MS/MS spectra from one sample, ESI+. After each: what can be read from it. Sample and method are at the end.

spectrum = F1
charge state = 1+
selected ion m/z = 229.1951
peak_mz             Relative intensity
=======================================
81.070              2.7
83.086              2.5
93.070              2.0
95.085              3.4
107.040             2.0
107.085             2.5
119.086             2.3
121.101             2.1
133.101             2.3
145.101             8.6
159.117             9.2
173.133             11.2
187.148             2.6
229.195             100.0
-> Ion formula C17H25+; adduct and structure open. RT = 7.1 min.
Assigned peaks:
229.195 C17H25+ (precursor)
187.148 C14H19+ (loss of C3H6)
173.133 C13H17+ (loss of C4H8)
159.117 C12H15+ (loss of C5H10)
145.101 C11H13+ (loss of C6H12)
133.101 C10H13+ (loss of C7H12)
121.101 C9H13+ (loss of C8H12)
119.086 C9H11+ (loss of C8H14)
107.085 C8H11+ (loss of C9H14)
95.085 C7H11+ (loss of C10H14)
93.070 C7H9+ (loss of C10H16)
83.086 C6H11+ (loss of C11H14)
81.070 C6H9+ (loss of C11H16)

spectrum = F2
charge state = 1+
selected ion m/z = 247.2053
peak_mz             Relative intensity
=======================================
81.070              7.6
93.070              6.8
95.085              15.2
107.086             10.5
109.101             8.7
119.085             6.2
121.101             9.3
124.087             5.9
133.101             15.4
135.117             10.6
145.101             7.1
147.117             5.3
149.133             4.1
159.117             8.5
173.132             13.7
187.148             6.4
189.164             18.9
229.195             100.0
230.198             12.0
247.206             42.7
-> Ion formula C17H27O+; adduct and structure open. RT = 7.1 min.
Candidates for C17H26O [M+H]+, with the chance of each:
CC(=O)CC1(C)C2CC3(CC=C2C)C(C)CCC13 (13%)
CCC=CCC=CCC=CCC=CCCC(C)=O (in silico) (3%)
something else (84%)
Assigned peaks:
247.206 C17H27O+ (precursor)
229.195 C17H25+ (loss of H2O)
189.164 C14H21+ (loss of C3H6O)
187.148 C14H19+ (loss of C3H8O)
173.132 C13H17+ (loss of C4H10O)
159.117 C12H15+ (loss of C5H12O)
149.133 C11H17+ (loss of C6H10O)
147.117 C11H15+ (loss of C6H12O)
145.101 C11H13+ (loss of C6H14O)
135.117 C10H15+ (loss of C7H12O)
133.101 C10H13+ (loss of C7H14O)
121.101 C9H13+ (loss of C8H14O)
119.085 C9H11+ (loss of C8H16O)
109.101 C8H13+ (loss of C9H14O)
107.086 C8H11+ (loss of C9H16O)
95.085 C7H11+ (loss of C10H16O)
93.070 C7H9+ (loss of C10H18O)
81.070 C6H9+ (loss of C11H18O)

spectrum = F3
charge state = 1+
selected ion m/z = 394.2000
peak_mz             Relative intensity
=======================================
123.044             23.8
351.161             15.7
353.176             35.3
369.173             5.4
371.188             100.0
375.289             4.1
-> No annotation. RT = 7.2 min

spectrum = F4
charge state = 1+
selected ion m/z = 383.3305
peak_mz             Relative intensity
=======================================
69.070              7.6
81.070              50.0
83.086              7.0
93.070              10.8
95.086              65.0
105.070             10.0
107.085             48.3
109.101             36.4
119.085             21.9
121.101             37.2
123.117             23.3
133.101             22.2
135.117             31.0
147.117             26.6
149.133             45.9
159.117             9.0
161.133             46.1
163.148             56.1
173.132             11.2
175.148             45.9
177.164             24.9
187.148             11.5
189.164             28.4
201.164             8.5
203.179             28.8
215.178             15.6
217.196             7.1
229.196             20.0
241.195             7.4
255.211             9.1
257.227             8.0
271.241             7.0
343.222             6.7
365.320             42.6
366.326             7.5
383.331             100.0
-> Ion formula C27H43O+; adduct and structure open. Class: Steroids and steroid derivatives. RT = 7.1 min.
Assigned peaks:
383.331 C27H43O+ (precursor)
365.320 C27H41+ (loss of H2O)
257.227 C19H29+ (loss of C8H14O)
255.211 C19H27+ (loss of C8H16O)
241.195 C18H25+ (loss of C9H18O)
229.196 C17H25+ (loss of C10H18O)
203.179 C15H23+ (loss of C12H20O)
201.164 C15H21+ (loss of C12H22O)
189.164 C14H21+ (loss of C13H22O)
187.148 C14H19+ (loss of C13H24O)
177.164 C13H21+
175.148 C13H19+
173.132 C13H17+
163.148 C12H19+
161.133 C12H17+
159.117 C12H15+
149.133 C11H17+
147.117 C11H15+
135.117 C10H15+
133.101 C10H13+
123.117 C9H15+
121.101 C9H13+
119.085 C9H11+
109.101 C8H13+
107.085 C8H11+
105.070 C8H9+
95.086 C7H11+
93.070 C7H9+
83.086 C6H11+
81.070 C6H9+
69.070 C5H9+

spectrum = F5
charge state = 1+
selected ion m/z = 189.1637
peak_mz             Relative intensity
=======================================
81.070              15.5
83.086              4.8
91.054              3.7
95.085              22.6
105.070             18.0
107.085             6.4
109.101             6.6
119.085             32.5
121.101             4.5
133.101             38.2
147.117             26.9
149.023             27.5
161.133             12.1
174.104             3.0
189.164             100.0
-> Ion formula C14H21+; adduct and structure open. RT = 7.1 min.
Assigned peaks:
189.164 C14H21+ (precursor)
161.133 C12H17+ (loss of C2H4)
147.117 C11H15+ (loss of C3H6)
133.101 C10H13+ (loss of C4H8)
121.101 C9H13+ (loss of C5H8)
119.085 C9H11+ (loss of C5H10)
109.101 C8H13+ (loss of C6H8)
107.085 C8H11+ (loss of C6H10)
105.070 C8H9+ (loss of C6H12)
95.085 C7H11+ (loss of C7H10)
91.054 C7H7+ (loss of C7H14)
83.086 C6H11+ (loss of C8H10)
81.070 C6H9+ (loss of C8H12)

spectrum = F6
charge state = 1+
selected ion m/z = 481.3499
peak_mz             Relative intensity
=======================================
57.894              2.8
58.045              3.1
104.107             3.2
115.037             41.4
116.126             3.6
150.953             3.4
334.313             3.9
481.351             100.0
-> Unassigned. RT = 7.2 min

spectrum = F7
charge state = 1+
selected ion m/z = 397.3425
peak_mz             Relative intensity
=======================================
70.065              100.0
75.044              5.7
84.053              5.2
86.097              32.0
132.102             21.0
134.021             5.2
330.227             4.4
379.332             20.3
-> Ion C23H45N2O3+, likely [M+H]+ of C23H44N2O3; structure open. RT = 7.0 min.
Assigned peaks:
379.332 C23H43N2O2+ (loss of H2O)
132.102 C6H14NO2+
86.097 C5H12N+
75.044 C3H7O2+
70.065 C4H8N+

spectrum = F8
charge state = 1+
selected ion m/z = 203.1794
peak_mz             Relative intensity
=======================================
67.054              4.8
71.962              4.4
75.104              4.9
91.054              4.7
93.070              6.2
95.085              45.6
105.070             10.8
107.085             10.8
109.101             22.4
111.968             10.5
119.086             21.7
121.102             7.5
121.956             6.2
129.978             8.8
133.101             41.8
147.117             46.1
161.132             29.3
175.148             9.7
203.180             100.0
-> Ion formula C15H23+; adduct and structure open. RT = 7.1 min.
Assigned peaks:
203.180 C15H23+ (precursor)
175.148 C13H19+ (loss of C2H4)
161.132 C12H17+ (loss of C3H6)
147.117 C11H15+ (loss of C4H8)
133.101 C10H13+ (loss of C5H10)
121.102 C9H13+ (loss of C6H10)
119.086 C9H11+ (loss of C6H12)
109.101 C8H13+ (loss of C7H10)
107.085 C8H11+ (loss of C7H12)
105.070 C8H9+ (loss of C7H14)
95.085 C7H11+ (loss of C8H12)
93.070 C7H9+ (loss of C8H14)
91.054 C7H7+ (loss of C8H16)
67.054 C5H7+ (loss of C10H16)

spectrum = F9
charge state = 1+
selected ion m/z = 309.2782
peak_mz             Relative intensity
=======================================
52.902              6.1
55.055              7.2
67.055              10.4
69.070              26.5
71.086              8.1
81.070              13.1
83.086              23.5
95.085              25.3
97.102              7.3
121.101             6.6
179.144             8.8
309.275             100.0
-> No confident match or formula. RT = 7.5 min

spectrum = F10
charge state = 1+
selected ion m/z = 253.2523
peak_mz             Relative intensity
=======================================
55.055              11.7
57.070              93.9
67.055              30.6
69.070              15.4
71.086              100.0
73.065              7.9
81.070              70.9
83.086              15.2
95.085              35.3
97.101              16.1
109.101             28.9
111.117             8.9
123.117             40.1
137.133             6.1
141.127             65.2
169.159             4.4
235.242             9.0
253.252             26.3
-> Ion formula C17H33O+; adduct and structure open. Class: Fatty Acyls. RT = 7.2 min.
Assigned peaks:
253.252 C17H33O+ (precursor)
235.242 C17H31+ (loss of H2O)
169.159 C11H21O+ (loss of C6H12)
141.127 C9H17O+ (loss of C8H16)
137.133 C10H17+ (loss of C7H16O)
123.117 C9H15+ (loss of C8H18O)
111.117 C8H15+ (loss of C9H18O)
109.101 C8H13+ (loss of C9H20O)
97.101 C7H13+ (loss of C10H20O)
95.085 C7H11+ (loss of C10H22O)
83.086 C6H11+ (loss of C11H22O)
81.070 C6H9+ (loss of C11H24O)
73.065 C4H9O+ (loss of C13H24)
71.086 C5H11+ (loss of C12H22O)
69.070 C5H9+ (loss of C12H24O)
67.055 C5H7+ (loss of C12H26O)
57.070 C4H9+ (loss of C13H24O)
55.055 C4H7+ (loss of C13H26O)

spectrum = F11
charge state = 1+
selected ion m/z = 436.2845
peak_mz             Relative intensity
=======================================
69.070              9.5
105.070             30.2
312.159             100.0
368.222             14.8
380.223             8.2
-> Ion C28H38NO3+, likely [M+H]+ of C28H37NO3; structure open. RT = 7.3 min.
Assigned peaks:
380.223 C24H30NO3+ (loss of C4H8)
368.222 C23H30NO3+ (loss of C5H8)
312.159 C19H22NO3+ (loss of C9H16)
105.070 C8H9+
69.070 C5H9+

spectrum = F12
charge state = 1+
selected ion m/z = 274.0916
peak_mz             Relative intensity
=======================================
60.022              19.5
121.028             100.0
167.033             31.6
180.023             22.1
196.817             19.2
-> Ion formula C11H16NO7+; adduct and structure open. RT = 7.1 min.
Assigned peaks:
167.033 C8H7O4+ (loss of C3H9NO3)
121.028 C7H5O2+ (loss of C4H11NO5)

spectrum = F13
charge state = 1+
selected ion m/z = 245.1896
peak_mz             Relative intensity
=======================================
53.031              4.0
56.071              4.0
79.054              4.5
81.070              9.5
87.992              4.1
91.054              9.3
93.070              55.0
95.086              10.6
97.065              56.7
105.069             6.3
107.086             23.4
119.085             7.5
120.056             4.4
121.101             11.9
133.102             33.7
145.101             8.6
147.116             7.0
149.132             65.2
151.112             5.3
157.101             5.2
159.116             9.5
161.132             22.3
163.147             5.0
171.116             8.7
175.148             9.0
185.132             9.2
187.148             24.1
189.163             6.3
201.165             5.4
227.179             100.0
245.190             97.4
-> Ion formula C17H25O+; adduct and structure open. RT = 7.3 min.
Assigned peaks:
245.190 C17H25O+ (precursor)
227.179 C17H23+ (loss of H2O)
187.148 C14H19+ (loss of C3H6O)
185.132 C14H17+ (loss of C3H8O)
175.148 C13H19+ (loss of C4H6O)
171.116 C13H15+ (loss of C4H10O)
163.147 C12H19+ (loss of C5H6O)
161.132 C12H17+ (loss of C5H8O)
159.116 C12H15+ (loss of C5H10O)
157.101 C12H13+ (loss of C5H12O)
151.112 C10H15O+ (loss of C7H10)
149.132 C11H17+ (loss of C6H8O)
147.116 C11H15+ (loss of C6H10O)
145.101 C11H13+ (loss of C6H12O)
133.102 C10H13+ (loss of C7H12O)
121.101 C9H13+ (loss of C8H12O)
119.085 C9H11+ (loss of C8H14O)
107.086 C8H11+ (loss of C9H14O)
105.069 C8H9+ (loss of C9H16O)
97.065 C6H9O+ (loss of C11H16)
95.086 C7H11+ (loss of C10H14O)
93.070 C7H9+ (loss of C10H16O)
91.054 C7H7+ (loss of C10H18O)
81.070 C6H9+ (loss of C11H16O)
79.054 C6H7+ (loss of C11H18O)

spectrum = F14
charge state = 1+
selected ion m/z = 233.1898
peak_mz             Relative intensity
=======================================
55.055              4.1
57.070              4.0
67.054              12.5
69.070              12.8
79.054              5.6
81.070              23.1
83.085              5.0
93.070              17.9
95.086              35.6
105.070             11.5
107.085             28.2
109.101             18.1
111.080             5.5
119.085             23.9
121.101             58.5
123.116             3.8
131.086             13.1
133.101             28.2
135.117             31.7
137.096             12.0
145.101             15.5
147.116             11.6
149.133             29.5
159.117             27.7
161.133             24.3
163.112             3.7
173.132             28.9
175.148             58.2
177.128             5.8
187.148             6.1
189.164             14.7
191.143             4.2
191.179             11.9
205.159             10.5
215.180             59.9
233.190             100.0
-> Ion formula C16H25O+; adduct and structure open. RT = 7.1 min.
Assigned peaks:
233.190 C16H25O+ (precursor)
215.180 C16H23+ (loss of H2O)
205.159 C14H21O+ (loss of C2H4)
191.179 C14H23+ (loss of C2H2O)
191.143 C13H19O+ (loss of C3H6)
189.164 C14H21+ (loss of C2H4O)
187.148 C14H19+ (loss of C2H6O)
177.128 C12H17O+ (loss of C4H8)
175.148 C13H19+ (loss of C3H6O)
173.132 C13H17+ (loss of C3H8O)
163.112 C11H15O+ (loss of C5H10)
161.133 C12H17+ (loss of C4H8O)
159.117 C12H15+ (loss of C4H10O)
149.133 C11H17+ (loss of C5H8O)
147.116 C11H15+ (loss of C5H10O)
145.101 C11H13+ (loss of C5H12O)
137.096 C9H13O+ (loss of C7H12)
135.117 C10H15+ (loss of C6H10O)
133.101 C10H13+ (loss of C6H12O)
131.086 C10H11+ (loss of C6H14O)
123.116 C9H15+ (loss of C7H10O)
121.101 C9H13+ (loss of C7H12O)
119.085 C9H11+ (loss of C7H14O)
111.080 C7H11O+ (loss of C9H14)
109.101 C8H13+ (loss of C8H12O)
107.085 C8H11+ (loss of C8H14O)
105.070 C8H9+ (loss of C8H16O)
95.086 C7H11+ (loss of C9H14O)
93.070 C7H9+ (loss of C9H16O)
83.085 C6H11+ (loss of C10H14O)
81.070 C6H9+ (loss of C10H16O)
79.054 C6H7+ (loss of C10H18O)
69.070 C5H9+ (loss of C11H16O)
67.054 C5H7+ (loss of C11H18O)
57.070 C4H9+ (loss of C12H16O)
55.055 C4H7+ (loss of C12H18O)

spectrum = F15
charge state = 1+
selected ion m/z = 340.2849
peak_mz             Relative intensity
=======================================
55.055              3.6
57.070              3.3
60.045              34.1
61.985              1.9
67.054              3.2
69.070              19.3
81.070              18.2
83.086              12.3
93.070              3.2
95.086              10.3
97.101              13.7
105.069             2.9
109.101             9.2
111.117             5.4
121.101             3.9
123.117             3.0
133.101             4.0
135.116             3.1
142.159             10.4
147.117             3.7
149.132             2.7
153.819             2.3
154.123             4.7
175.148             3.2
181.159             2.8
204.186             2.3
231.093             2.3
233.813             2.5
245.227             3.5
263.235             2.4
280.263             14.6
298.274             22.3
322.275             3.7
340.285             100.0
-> Ion C20H38NO3+, likely [M+H]+ of C20H37NO3; structure open. RT = 7.2 min.
Assigned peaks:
340.285 C20H38NO3+ (precursor)
322.275 C20H36NO2+ (loss of H2O)
298.274 C18H36NO2+ (loss of C2H2O)
280.263 C18H34NO+ (loss of C2H4O2)
245.227 C18H29+ (loss of C2H9NO3)
181.159 C12H21O+ (loss of C8H17NO2)
175.148 C13H19+ (loss of C7H19NO3)
154.123 C9H16NO+ (loss of C11H22O2)
149.132 C11H17+ (loss of C9H21NO3)
147.117 C11H15+ (loss of C9H23NO3)
142.159 C9H20N+ (loss of C11H18O3)
135.116 C10H15+
133.101 C10H13+
123.117 C9H15+
121.101 C9H13+
111.117 C8H15+
109.101 C8H13+
105.069 C8H9+
97.101 C7H13+
95.086 C7H11+
93.070 C7H9+
83.086 C6H11+
81.070 C6H9+
69.070 C5H9+
67.054 C5H7+
60.045 C2H6NO+
57.070 C4H9+
55.055 C4H7+

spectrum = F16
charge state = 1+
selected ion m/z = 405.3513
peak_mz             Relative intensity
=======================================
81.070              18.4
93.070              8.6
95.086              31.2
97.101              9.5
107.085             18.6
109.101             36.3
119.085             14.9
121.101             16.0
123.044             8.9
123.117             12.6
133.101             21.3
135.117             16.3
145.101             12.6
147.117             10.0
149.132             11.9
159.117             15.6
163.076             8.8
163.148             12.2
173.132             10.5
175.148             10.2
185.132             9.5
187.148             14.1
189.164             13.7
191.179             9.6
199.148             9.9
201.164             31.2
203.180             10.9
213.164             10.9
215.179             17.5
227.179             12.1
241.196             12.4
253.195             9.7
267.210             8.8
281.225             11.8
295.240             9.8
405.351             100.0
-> Ion formula C30H45+; adduct and structure open. RT = 7.1 min.
Assigned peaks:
405.351 C30H45+ (precursor)
267.210 C20H27+ (loss of C10H18)
253.195 C19H25+ (loss of C11H20)
241.196 C18H25+ (loss of C12H20)
227.179 C17H23+ (loss of C13H22)
215.179 C16H23+ (loss of C14H22)
213.164 C16H21+ (loss of C14H24)
203.180 C15H23+
201.164 C15H21+
199.148 C15H19+
191.179 C14H23+
189.164 C14H21+
187.148 C14H19+
185.132 C14H17+
175.148 C13H19+
173.132 C13H17+
163.148 C12H19+
159.117 C12H15+
149.132 C11H17+
147.117 C11H15+
145.101 C11H13+
135.117 C10H15+
133.101 C10H13+
123.117 C9H15+
121.101 C9H13+
119.085 C9H11+
109.101 C8H13+
107.085 C8H11+
97.101 C7H13+
95.086 C7H11+
93.070 C7H9+
81.070 C6H9+

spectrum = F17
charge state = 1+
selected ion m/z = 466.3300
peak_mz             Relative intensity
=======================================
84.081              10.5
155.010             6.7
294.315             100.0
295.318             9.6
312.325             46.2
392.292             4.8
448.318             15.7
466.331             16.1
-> Ion C23H49NO6P+, likely [M+H]+ of C23H48NO6P; structure open. Class: Glycerophospholipids. RT = 7.0 min.
Assigned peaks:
466.331 C23H49NO6P+ (precursor)
448.318 C23H47NO5P+ (loss of H2O)
392.292 C20H43NO4P+ (loss of C3H6O2)
312.325 C20H42NO+ (loss of C3H7O5P)
294.315 C20H40N+ (loss of C3H9O6P)
155.010 C3H8O5P+
84.081 C5H10N+

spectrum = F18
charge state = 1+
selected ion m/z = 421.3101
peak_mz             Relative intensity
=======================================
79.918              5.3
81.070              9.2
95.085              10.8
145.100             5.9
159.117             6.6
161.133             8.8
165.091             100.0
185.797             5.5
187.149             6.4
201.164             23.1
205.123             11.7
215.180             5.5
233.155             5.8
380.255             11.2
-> Ion formula C29H41O2+; adduct and structure open. RT = 7.4 min.
Candidates, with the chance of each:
CC(C)=CCCC(C)=CC=CC(C)=CC=CC1(C)CCc2c(C)c(O)c(C)c(C)c2O1 as [M+H]+ (19%)
COc1cc(C)c(OC)c(CC=C(C)CC(O)C=C(C)CCC=C(C)C(O)CC=C(C)C)c1 as [M+H-2H2O]+ (in silico) (8%)
something else (73%)
Assigned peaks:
215.180 C16H23+
205.123 C13H17O2+
201.164 C15H21+
187.149 C14H19+
165.091 C10H13O2+
161.133 C12H17+
159.117 C12H15+
145.100 C11H13+
95.085 C7H11+
81.070 C6H9+

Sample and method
Sample origin: Homo sapiens
Acquired on: Q Exactive
Preparation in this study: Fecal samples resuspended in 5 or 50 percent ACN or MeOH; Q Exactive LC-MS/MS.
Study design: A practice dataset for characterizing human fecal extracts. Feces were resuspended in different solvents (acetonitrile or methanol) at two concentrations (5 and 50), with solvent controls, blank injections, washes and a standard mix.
Material: feces
Extract: 5% methanol
Project: Fecal characterization test dataset
Accession: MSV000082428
